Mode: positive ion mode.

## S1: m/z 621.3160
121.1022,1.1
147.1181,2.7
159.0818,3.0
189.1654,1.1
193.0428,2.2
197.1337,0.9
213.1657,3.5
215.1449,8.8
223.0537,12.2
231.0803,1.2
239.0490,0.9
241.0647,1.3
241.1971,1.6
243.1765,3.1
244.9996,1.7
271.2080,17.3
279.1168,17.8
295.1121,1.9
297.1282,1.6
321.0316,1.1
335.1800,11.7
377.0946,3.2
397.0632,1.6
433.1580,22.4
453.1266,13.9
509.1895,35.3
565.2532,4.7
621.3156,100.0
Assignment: C33H51O7P2+; most likely C33H50O7P2 as [M+H]+. No structure assigned. Class: Benzene and substituted derivatives. tR 40.7 min.
Assigned peaks: 621.3156 C33H51O7P2+ precursor | 565.2532 C29H43O7P2+ (C4H8 lost) | 509.1895 C25H35O7P2+ | 453.1266 C21H27O7P2+ | 433.1580 C19H31O7P2+ | 397.0632 C17H19O7P2+ | 377.0946 C15H23O7P2+ | 335.1800 C19H28O3P+ | 297.1282 C15H22O4P+ | 295.1121 C15H20O4P+ | 279.1168 C15H20O3P+ | 271.2080 C19H27O+ | 244.9996 C5H11O7P2+ | 243.1765 C17H23O+ | 241.1971 C18H25+ | 223.0537 C11H12O3P+ | 215.1449 C15H19O+ | 213.1657 C16H21+ | 159.0818 C11H11O+ | 147.1181 C11H15+
Candidates for C33H50O7P2 [M+H]+, with the chance of each: CC(C)(C)c1ccc(OP2OCC3(CO2)COP(=O)(Oc2ccc(C(C)(C)C)cc2C(C)(C)C)OC3)c(C(C)(C)C)c1, p=0.30 | CC(C)(C)c1ccc(OP2(=O)OCC3(CO2)COP(=O)(c2ccc(C(C)(C)C)cc2C(C)(C)C)OC3)c(C(C)(C)C)c1 (in silico), p=0.04 | something else, p=0.66

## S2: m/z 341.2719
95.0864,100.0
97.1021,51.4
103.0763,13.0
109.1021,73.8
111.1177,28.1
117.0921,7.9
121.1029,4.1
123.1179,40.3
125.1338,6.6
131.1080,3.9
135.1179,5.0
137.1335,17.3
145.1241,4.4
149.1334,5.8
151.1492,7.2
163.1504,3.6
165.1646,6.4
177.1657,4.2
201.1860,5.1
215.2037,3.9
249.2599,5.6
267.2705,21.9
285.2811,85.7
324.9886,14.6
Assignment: Ion formula C20H37O4+; adduct and structure open. tR 40.8 min.
Assigned peaks: 285.2811 C18H37O2+ (C2O2 lost) | 267.2705 C18H35O+ (C2H2O3 lost) | 249.2599 C18H33+ (C2H4O4 lost) | 201.1860 C12H25O2+ | 177.1657 C13H21+ | 165.1646 C12H21+ | 151.1492 C11H19+ | 149.1334 C11H17+ | 145.1241 C8H17O2+ | 137.1335 C10H17+ | 135.1179 C10H15+ | 125.1338 C9H17+ | 123.1179 C9H15+ | 121.1029 C9H13+ | 117.0921 C6H13O2+ | 111.1177 C8H15+ | 109.1021 C8H13+ | 103.0763 C5H11O2+ | 97.1021 C7H13+ | 95.0864 C7H11+

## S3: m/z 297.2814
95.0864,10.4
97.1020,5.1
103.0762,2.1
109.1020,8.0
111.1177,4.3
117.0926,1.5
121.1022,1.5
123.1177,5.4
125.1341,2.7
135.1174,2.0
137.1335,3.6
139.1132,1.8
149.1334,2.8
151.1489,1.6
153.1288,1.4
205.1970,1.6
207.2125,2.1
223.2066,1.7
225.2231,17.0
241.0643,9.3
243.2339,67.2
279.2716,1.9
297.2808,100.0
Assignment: Ion formula probably C19H37O2+. tR 41.2 min.
Assigned peaks: 297.2808 C19H37O2+ precursor | 243.2339 C15H31O2+ (C4H6 lost) | 225.2231 C15H29O+ (C4H8O lost) | 149.1334 C11H17+ | 137.1335 C10H17+ | 123.1177 C9H15+ | 111.1177 C8H15+ | 109.1020 C8H13+ | 97.1020 C7H13+ | 95.0864 C7H11+
Candidates for C19H36O2 [M+H]+, with the chance of each: cyclobutyl pentadecanoate, CCCCCCCCCCCCCCC(=O)OC1CCC1, p=0.15 | something else, p=0.85

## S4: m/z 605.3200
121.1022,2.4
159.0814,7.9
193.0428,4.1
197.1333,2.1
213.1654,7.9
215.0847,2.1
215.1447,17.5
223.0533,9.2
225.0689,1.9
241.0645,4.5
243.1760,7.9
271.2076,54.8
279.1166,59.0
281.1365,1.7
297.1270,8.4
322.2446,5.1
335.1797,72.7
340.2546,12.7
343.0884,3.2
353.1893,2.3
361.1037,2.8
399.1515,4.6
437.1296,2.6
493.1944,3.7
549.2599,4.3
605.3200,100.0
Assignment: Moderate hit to Bis (2,4-di-tert-butylphenyl) pentaerythritol diphosphite, CC(C)(C)c1ccc(OP2OCC3(CO2)COP(Oc2ccc(C(C)(C)C)cc2C(C)(C)C)OC3)c(C(C)(C)C)c1; C33H50O6P2 as [M+H]+. The formula is firmer than the structure. tR 41.6 min.
Assigned peaks: 605.3200 C33H51O6P2+ precursor | 335.1797 C19H28O3P+ | 279.1166 C15H20O3P+ | 271.2076 C19H27O+ | 243.1760 C17H23O+ | 223.0533 C11H12O3P+ | 215.1447 C15H19O+ | 213.1654 C16H21+ | 159.0814 C11H11O+

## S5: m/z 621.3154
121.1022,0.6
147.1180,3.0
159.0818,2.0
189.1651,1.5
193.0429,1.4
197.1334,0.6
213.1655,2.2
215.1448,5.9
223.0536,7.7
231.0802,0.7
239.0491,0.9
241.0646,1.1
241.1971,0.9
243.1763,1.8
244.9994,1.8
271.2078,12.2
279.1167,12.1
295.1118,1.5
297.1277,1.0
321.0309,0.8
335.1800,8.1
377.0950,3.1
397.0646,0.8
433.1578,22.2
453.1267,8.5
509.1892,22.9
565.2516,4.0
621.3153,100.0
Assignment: C33H51O7P2+; most likely C33H50O7P2 as [M+H]+. No structure assigned. Class: Benzene and substituted derivatives. tR 41.8 min.
Assigned peaks: 621.3153 C33H51O7P2+ precursor | 565.2516 C29H43O7P2+ (C4H8 lost) | 509.1892 C25H35O7P2+ | 453.1267 C21H27O7P2+ | 433.1578 C19H31O7P2+ | 377.0950 C15H23O7P2+ | 335.1800 C19H28O3P+ | 297.1277 C15H22O4P+ | 295.1118 C15H20O4P+ | 279.1167 C15H20O3P+ | 271.2078 C19H27O+ | 244.9994 C5H11O7P2+ | 243.1763 C17H23O+ | 241.1971 C18H25+ | 241.0646 C11H14O4P+ | 239.0491 C11H12O4P+ | 223.0536 C11H12O3P+ | 215.1448 C15H19O+ | 213.1655 C16H21+ | 189.1651 C14H21+ | 159.0818 C11H11O+ | 147.1180 C11H15+
Candidates for C33H50O7P2 [M+H]+, with the chance of each: CC(C)(C)c1ccc(OP2OCC3(CO2)COP(=O)(Oc2ccc(C(C)(C)C)cc2C(C)(C)C)OC3)c(C(C)(C)C)c1, p=0.30 | CC(C)(C)c1ccc(OP2(=O)OCC3(CO2)COP(=O)(c2ccc(C(C)(C)C)cc2C(C)(C)C)OC3)c(C(C)(C)C)c1 (in silico), p=0.04 | something else, p=0.66

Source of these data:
Organism or sample type: Mus musculus
Instrument: LTQ Orbitrap Velos
Preparation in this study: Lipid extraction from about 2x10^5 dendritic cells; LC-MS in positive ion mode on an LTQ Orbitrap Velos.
Run details: method: lipidomics, positive mode, LTQ Orbitrap Velos; time: 24 h; treatment: West Nile virus wild type (WNV-NY); material: dendritic cells
Dataset: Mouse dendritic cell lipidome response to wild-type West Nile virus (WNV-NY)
Tags: omics, proteomics, West Nile virus
